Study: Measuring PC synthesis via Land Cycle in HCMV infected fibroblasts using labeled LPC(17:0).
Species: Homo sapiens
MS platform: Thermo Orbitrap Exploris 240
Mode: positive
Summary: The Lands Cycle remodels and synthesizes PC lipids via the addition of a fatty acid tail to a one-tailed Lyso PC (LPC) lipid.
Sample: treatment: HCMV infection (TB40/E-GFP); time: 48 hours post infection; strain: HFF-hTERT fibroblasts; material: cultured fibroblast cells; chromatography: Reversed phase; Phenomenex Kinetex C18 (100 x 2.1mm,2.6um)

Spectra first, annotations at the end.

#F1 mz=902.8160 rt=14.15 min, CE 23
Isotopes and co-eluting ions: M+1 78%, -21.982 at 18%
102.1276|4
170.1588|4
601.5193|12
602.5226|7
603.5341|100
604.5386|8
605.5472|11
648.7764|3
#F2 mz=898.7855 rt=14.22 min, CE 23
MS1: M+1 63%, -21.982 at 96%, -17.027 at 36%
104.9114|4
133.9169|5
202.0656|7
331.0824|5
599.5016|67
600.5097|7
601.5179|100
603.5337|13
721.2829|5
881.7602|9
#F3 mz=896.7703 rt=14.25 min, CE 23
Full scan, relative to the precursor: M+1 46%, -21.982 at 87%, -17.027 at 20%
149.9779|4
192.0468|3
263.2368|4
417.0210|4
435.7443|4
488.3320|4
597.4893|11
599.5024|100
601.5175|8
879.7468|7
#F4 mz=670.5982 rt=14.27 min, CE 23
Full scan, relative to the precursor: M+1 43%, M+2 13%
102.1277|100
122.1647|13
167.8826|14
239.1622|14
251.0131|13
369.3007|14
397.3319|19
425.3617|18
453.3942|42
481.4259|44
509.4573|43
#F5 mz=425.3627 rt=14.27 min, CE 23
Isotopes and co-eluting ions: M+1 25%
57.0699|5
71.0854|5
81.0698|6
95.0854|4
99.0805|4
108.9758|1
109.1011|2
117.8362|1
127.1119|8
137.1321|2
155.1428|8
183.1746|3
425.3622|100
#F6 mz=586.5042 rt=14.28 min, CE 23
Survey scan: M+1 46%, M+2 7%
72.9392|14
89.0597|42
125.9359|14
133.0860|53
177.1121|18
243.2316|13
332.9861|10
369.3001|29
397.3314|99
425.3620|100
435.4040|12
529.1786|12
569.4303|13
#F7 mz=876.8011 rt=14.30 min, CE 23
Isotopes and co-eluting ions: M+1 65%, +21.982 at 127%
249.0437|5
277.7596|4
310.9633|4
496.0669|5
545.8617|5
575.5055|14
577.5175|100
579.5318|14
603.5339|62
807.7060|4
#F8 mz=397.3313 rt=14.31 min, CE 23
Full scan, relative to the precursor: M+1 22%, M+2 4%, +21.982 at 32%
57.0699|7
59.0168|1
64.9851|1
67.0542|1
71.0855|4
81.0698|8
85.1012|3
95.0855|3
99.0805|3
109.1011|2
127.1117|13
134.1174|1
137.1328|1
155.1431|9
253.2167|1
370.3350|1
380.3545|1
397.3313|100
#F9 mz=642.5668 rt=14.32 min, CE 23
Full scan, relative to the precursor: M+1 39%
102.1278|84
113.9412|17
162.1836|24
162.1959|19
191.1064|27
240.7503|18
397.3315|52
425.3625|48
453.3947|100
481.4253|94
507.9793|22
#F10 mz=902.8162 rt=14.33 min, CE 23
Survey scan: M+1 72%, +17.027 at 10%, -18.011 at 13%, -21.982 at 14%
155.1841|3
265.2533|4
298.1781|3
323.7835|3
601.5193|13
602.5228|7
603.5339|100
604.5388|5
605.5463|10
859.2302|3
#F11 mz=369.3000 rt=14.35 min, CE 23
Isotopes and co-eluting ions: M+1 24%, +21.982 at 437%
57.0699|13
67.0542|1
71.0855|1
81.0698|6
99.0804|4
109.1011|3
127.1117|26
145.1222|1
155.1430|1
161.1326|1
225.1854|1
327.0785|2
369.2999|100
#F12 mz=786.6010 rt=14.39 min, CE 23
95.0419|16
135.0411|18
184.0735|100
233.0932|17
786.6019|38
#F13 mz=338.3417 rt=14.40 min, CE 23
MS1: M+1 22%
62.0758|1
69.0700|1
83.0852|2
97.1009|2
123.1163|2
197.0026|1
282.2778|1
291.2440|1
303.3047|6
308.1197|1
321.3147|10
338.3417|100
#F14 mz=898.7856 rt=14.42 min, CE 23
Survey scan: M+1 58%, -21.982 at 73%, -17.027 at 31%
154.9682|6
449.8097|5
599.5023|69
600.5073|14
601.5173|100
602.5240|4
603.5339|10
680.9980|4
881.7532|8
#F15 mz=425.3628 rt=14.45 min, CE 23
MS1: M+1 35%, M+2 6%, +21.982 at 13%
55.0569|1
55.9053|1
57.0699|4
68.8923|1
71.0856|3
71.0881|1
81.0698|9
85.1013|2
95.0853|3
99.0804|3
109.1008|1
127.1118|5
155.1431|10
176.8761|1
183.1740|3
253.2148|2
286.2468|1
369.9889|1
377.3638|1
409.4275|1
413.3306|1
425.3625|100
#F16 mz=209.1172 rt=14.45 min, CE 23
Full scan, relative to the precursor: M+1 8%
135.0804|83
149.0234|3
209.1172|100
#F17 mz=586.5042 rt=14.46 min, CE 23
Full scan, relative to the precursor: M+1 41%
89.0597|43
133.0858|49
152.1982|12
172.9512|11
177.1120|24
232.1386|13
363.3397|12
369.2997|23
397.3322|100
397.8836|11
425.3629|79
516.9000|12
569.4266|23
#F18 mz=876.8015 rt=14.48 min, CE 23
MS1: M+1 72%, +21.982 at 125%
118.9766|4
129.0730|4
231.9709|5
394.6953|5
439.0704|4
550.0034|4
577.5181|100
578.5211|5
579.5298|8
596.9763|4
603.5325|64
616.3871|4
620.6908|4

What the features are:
F1 (902.8160): Level 3: TG 54:3 | C57H104O6 | [M+NH4]+.
Peak assignments: m/z 601.5193 C39H69O4+ | m/z 603.5341 C39H71O4+
F2 (898.7855): [M+NH4]+ of TG 54:5, C57H100O6 (rule-based lipid annotation).
Peak assignments: m/z 202.0656 C15H8N+ | m/z 599.5016 C39H67O4+ | m/z 601.5179 C39H69O4+ | m/z 603.5337 C39H71O4+ | m/z 881.7602 C57H101O6+ loss of NH3
F3 (896.7703): Lipid: TG 54:6 (C57H98O6, [M+NH4]+).
Peak assignments: m/z 263.2368 C18H31O+ | m/z 597.4893 C39H65O4+ | m/z 599.5024 C39H67O4+ | m/z 601.5175 C39H69O4+
F4 (670.5982): Ion formula C40H80NO6+; adduct and structure open.
Peak assignments: m/z 369.3007 C22H41O4+ | m/z 397.3319 C24H45O4+ | m/z 425.3617 C26H49O4+ | m/z 453.3942 C28H53O4+ | m/z 481.4259 C30H57O4+ | m/z 509.4573 C32H61O4+
F5 (425.3627): Ion formula C26H49O4+; adduct and structure open. May be an in-source fragment.
Peak assignments: m/z 57.0699 C4H9+ | m/z 71.0854 C5H11+ | m/z 81.0698 C6H9+ | m/z 95.0854 C7H11+ | m/z 99.0805 C6H11O+ | m/z 109.1011 C8H13+ | m/z 127.1119 C8H15O+ | m/z 137.1321 C10H17+ | m/z 155.1428 C10H19O+ | m/z 183.1746 C12H23O+ | m/z 425.3622 C26H49O4+ precursor
F6 (586.5042): Tentative composition C34H68NO6+.
Peak assignments: m/z 243.2316 C15H31O2+ | m/z 369.3001 C22H41O4+ | m/z 397.3314 C24H45O4+ | m/z 425.3620 C26H49O4+
F7 (876.8011): [M+NH4]+ of TG 52:2, C55H102O6 (rule-based lipid annotation).
Peak assignments: m/z 577.5175 C37H69O4+ | m/z 603.5339 C39H71O4+
F8 (397.3313): Ion formula C24H45O4+; adduct and structure open. Class: Fatty Acyls.
Peak assignments: m/z 57.0699 C4H9+ | m/z 67.0542 C5H7+ | m/z 71.0855 C5H11+ | m/z 81.0698 C6H9+ | m/z 85.1012 C6H13+ | m/z 95.0855 C7H11+ | m/z 99.0805 C6H11O+ | m/z 109.1011 C8H13+ | m/z 127.1117 C8H15O+ | m/z 137.1328 C10H17+ | m/z 155.1431 C10H19O+ | m/z 253.2167 C16H29O2+ | m/z 397.3313 C24H45O4+ precursor
F9 (642.5668): Ion formula C38H76NO6+; adduct and structure open. Class: Glycerolipids.
Peak assignments: m/z 191.1064 C12H15O2+ | m/z 397.3315 C24H45O4+ | m/z 425.3625 C26H49O4+ | m/z 453.3947 C28H53O4+ | m/z 481.4253 C30H57O4+
F10 (902.8162): Lipid: TG 54:3 (C57H104O6, [M+NH4]+).
Peak assignments: m/z 601.5193 C39H69O4+ | m/z 603.5339 C39H71O4+
F11 (369.3000): Ion formula C22H41O4+; adduct and structure open. May be an in-source fragment.
Peak assignments: m/z 57.0699 C4H9+ | m/z 71.0855 C5H11+ | m/z 81.0698 C6H9+ | m/z 99.0804 C6H11O+ | m/z 109.1011 C8H13+ | m/z 127.1117 C8H15O+ | m/z 225.1854 C14H25O2+ | m/z 369.2999 C22H41O4+ precursor
F12 (786.6010): Ion formula C44H85NO8P+; adduct and structure open.
Peak assignments: m/z 184.0735 C5H15NO4P+ | m/z 233.0932 C10H18O4P+ | m/z 786.6019 C44H85NO8P+ precursor
F13 (338.3417): Ion formula C22H44NO+; adduct and structure open.
Peak assignments: m/z 69.0700 C5H9+ | m/z 83.0852 C6H11+ | m/z 97.1009 C7H13+ | m/z 123.1163 C9H15+ | m/z 303.3047 C22H39+ loss of H2O + NH3 | m/z 321.3147 C22H41O+ loss of NH3 | m/z 338.3417 C22H44NO+ precursor
F14 (898.7856): [M+NH4]+ of TG 54:5, C57H100O6 (rule-based lipid annotation).
Peak assignments: m/z 599.5023 C39H67O4+ | m/z 601.5173 C39H69O4+ | m/z 603.5339 C39H71O4+
F15 (425.3628): Ion formula C26H49O4+; adduct and structure open. May be an in-source fragment.
Peak assignments: m/z 57.0699 C4H9+ | m/z 71.0856 C5H11+ | m/z 81.0698 C6H9+ | m/z 85.1013 C6H13+ | m/z 95.0853 C7H11+ | m/z 99.0804 C6H11O+ | m/z 109.1008 C8H13+ | m/z 127.1118 C8H15O+ | m/z 155.1431 C10H19O+ | m/z 183.1740 C12H23O+ | m/z 425.3625 C26H49O4+ precursor
F16 (209.1172): Ion formula C12H17O3+; adduct and structure open.
Peak assignments: m/z 135.0804 C9H11O+ loss of C3H6O2 | m/z 209.1172 C12H17O3+ precursor
F17 (586.5042): Tentative composition C34H68NO6+.
Peak assignments: m/z 369.2997 C22H41O4+ | m/z 397.3322 C24H45O4+ | m/z 425.3629 C26H49O4+
F18 (876.8015): Level 3: TG 52:2 | C55H102O6 | [M+NH4]+.
Peak assignments: m/z 577.5181 C37H69O4+
